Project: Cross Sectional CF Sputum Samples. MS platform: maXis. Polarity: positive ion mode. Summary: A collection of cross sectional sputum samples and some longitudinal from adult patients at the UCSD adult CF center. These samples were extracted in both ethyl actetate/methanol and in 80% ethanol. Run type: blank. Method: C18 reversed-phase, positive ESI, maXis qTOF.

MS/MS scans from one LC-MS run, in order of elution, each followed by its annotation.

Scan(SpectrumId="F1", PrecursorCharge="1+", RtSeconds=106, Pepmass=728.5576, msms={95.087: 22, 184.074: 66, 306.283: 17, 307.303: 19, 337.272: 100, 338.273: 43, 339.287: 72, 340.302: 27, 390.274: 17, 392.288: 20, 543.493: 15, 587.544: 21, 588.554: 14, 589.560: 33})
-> Ion formula C41H79NO7P+; adduct and structure open. Class: Glycerophospholipids. (p = 0.98).
Peak assignments: 95.087 C7H11+; 184.074 C5H15NO4P+; 337.272 C21H37O3+; 340.302 C24H38N+; 390.274 C20H41NO4P+

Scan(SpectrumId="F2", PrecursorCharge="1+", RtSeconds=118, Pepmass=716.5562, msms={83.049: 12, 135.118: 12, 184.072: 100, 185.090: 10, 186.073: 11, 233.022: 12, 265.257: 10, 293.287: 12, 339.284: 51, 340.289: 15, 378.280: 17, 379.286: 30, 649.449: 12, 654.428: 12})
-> [M+H]+ of PC O-32:2, C40H78NO7P (rule-based lipid annotation).
Peak assignments: 83.049 C5H7O+; 135.118 C10H15+; 184.072 C5H15NO4P+; 378.280 C26H36NO+

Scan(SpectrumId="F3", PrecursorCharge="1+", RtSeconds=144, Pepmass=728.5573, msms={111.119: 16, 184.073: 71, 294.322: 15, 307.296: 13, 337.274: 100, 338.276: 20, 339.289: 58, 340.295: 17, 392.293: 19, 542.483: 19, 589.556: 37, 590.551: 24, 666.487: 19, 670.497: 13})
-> Ion formula C41H79NO7P+; adduct and structure open. Class: Glycerophospholipids. (p = 0.98).
Peak assignments: 184.073 C5H15NO4P+; 337.274 C21H37O3+; 339.289 C21H39O3+; 589.556 C39H73O3+; 590.551 C38H72NO3+; 666.487 C38H69NO6P+ (C3H10O lost); 670.497 C38H71O7P+•

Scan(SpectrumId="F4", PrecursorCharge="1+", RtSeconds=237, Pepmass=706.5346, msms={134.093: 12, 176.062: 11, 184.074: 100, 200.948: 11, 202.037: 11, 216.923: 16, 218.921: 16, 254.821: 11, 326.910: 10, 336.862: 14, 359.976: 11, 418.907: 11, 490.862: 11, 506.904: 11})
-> Level 3: PC 30:0 | C38H76NO8P | [M+H]+. Only the total of carbons and double bonds is known.
Peak assignments: 184.074 C5H15NO4P+
